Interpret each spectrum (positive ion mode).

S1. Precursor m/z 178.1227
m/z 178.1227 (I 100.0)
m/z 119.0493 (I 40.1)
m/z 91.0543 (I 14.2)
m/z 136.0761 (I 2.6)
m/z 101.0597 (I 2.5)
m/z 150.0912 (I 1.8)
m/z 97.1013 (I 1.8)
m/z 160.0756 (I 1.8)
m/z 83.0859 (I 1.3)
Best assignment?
Composition C11H16NO+; not identified further. RT = 1.1 min.
Assigned peaks: 91.0543 C7H7+; 97.1013 C7H13+; 119.0493 C8H7O+; 136.0761 C8H10NO+; 150.0912 C9H12NO+; 178.1227 C11H16NO+ precursor

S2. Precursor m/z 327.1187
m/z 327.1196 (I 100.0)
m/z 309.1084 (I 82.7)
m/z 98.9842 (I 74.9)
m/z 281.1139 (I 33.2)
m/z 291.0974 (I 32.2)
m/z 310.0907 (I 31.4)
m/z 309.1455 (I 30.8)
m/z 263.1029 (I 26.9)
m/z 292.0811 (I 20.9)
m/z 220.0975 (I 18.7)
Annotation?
Composition C14H19N2O7+; not identified further. RT = 1.1 min.
Assigned peaks: 220.0975 C12H14NO3+; 263.1029 C13H15N2O4+; 281.1139 C13H17N2O5+; 291.0974 C14H15N2O5+; 292.0811 C14H14NO6+; 309.1084 C14H17N2O6+; 327.1196 C14H19N2O7+ precursor

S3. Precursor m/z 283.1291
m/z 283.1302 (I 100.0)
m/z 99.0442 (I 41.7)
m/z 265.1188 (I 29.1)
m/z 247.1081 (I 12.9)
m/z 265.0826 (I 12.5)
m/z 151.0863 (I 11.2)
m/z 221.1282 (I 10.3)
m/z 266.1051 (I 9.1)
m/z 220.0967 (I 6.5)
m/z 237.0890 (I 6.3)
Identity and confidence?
Composition C13H19N2O5+; not identified further. RT = 1.1 min.
Assigned peaks: 99.0442 C5H7O2+; 151.0863 C8H11N2O+; 220.0967 C12H14NO3+; 221.1282 C12H17N2O2+; 247.1081 C13H15N2O3+; 265.1188 C13H17N2O4+; 283.1302 C13H19N2O5+ precursor

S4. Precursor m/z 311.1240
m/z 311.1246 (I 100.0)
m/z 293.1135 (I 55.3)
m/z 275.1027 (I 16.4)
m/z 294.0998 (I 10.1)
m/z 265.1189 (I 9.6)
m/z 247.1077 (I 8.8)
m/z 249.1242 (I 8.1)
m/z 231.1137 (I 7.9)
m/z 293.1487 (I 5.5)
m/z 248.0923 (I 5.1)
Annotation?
Ion C14H19N2O6+, likely [M+H]+ of C14H18N2O6; structure open. RT = 1.2 min.
Assigned peaks: 231.1137 C13H15N2O2+; 247.1077 C13H15N2O3+; 248.0923 C13H14NO4+; 249.1242 C13H17N2O3+; 265.1189 C13H17N2O4+; 275.1027 C14H15N2O4+; 293.1135 C14H17N2O5+; 311.1246 C14H19N2O6+ precursor

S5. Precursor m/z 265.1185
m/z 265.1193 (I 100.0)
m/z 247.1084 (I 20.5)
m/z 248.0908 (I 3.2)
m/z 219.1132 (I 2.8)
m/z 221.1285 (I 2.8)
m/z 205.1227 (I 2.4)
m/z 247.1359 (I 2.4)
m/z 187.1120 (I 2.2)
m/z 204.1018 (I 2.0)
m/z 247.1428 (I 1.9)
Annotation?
Composition C13H17N2O4+; not identified further. RT = 1.2 min.
Assigned peaks: 204.1018 C12H14NO2+; 219.1132 C12H15N2O2+; 221.1285 C12H17N2O2+; 247.1084 C13H15N2O3+; 265.1193 C13H17N2O4+ precursor

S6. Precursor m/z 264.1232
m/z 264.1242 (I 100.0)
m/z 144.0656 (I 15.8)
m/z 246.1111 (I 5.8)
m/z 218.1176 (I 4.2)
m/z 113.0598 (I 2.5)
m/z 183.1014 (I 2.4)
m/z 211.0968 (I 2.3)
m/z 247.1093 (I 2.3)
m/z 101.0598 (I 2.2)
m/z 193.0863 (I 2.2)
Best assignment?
Composition C14H18NO4+; not identified further. RT = 1.2 min.
Assigned peaks: 101.0598 C5H9O2+; 113.0598 C6H9O2+; 144.0656 C6H10NO3+; 183.1014 C10H15O3+; 193.0863 C11H13O3+; 211.0968 C11H15O4+; 218.1176 C13H16NO2+; 264.1242 C14H18NO4+ precursor

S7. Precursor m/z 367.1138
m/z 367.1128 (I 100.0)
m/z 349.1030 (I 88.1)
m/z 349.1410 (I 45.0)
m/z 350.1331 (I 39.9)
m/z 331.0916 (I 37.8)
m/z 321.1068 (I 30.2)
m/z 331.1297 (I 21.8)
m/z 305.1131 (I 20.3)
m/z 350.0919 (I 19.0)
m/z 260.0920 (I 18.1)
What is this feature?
Composition C16H19N2O8+; not identified further. RT = 1.2 min.
Assigned peaks: 260.0920 C14H14NO4+; 305.1131 C15H17N2O5+; 331.0916 C16H15N2O6+; 349.1030 C16H17N2O7+; 367.1128 C16H19N2O8+ precursor

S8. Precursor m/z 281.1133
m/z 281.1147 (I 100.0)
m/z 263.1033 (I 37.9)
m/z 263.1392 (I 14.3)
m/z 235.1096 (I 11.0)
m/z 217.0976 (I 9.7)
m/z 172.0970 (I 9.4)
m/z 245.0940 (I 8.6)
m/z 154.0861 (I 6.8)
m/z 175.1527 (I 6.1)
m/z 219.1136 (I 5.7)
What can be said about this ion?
Composition C13H17N2O5+; not identified further. RT = 1.2 min.
Assigned peaks: 154.0861 C8H12NO2+; 172.0970 C8H14NO3+; 217.0976 C12H13N2O2+; 219.1136 C12H15N2O2+; 263.1033 C13H15N2O4+; 281.1147 C13H17N2O5+ precursor

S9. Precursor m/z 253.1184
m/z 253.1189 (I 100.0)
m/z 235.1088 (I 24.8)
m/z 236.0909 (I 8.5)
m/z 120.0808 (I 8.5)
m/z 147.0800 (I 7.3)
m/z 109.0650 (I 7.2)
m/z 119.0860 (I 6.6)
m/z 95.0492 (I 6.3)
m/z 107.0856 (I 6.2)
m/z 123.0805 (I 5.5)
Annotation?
Composition C12H17N2O4+; not identified further. RT = 1.3 min.
Assigned peaks: 95.0492 C6H7O+; 107.0856 C8H11+; 109.0650 C7H9O+; 119.0860 C9H11+; 120.0808 C8H10N+; 123.0805 C8H11O+; 147.0800 C10H11O+; 235.1088 C12H15N2O3+; 236.0909 C12H14NO4+; 253.1189 C12H17N2O4+ precursor

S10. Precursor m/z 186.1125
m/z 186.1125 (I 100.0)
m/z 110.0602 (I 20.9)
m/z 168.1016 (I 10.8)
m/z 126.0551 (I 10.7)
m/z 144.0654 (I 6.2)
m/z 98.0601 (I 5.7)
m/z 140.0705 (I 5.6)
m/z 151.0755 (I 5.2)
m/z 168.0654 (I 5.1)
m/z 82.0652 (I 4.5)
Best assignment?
Ion C9H16NO3+, likely [M+H]+ of C9H15NO3; structure open. RT = 1.3 min.
Assigned peaks: 82.0652 C5H8N+; 98.0601 C5H8NO+; 110.0602 C6H8NO+; 126.0551 C6H8NO2+; 140.0705 C7H10NO2+; 144.0654 C6H10NO3+; 151.0755 C9H11O2+; 168.1016 C9H14NO2+; 186.1125 C9H16NO3+ precursor

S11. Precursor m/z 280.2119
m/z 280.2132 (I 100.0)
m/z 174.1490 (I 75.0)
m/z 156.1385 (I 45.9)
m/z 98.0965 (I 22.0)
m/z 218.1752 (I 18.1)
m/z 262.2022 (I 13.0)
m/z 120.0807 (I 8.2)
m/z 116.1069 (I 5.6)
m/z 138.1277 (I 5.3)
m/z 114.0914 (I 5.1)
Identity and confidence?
Ion C13H30NO5+, likely [M+H]+ of C13H29NO5; structure open. RT = 1.3 min.
Assigned peaks: 98.0965 C6H12N+; 114.0914 C6H12NO+; 116.1069 C6H14NO+; 120.0807 C8H10N+; 138.1277 C9H16N+; 174.1490 C9H20NO2+; 218.1752 C11H24NO3+; 262.2022 C13H28NO4+; 280.2132 C13H30NO5+ precursor

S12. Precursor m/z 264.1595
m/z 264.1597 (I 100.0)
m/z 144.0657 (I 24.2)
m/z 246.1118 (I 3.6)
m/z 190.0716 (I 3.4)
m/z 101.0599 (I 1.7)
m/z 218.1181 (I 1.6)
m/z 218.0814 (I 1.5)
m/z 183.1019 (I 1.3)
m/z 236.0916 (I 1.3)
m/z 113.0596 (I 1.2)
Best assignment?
Composition C15H22NO3+; not identified further. RT = 1.3 min.
Assigned peaks: 101.0599 C5H9O2+; 113.0596 C6H9O2+; 144.0657 C6H10NO3+; 183.1019 C10H15O3+; 218.1181 C13H16NO2+; 264.1597 C15H22NO3+ precursor

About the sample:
Source given for the study: environmental samples
MS platform: Q Exactive
Study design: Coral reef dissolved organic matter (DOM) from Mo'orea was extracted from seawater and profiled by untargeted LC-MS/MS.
Material: seawater DOM (PPL extract)
Setting: coral reef, Mo'orea
Method: Q Exactive LC-MS/MS, PPL extract
Data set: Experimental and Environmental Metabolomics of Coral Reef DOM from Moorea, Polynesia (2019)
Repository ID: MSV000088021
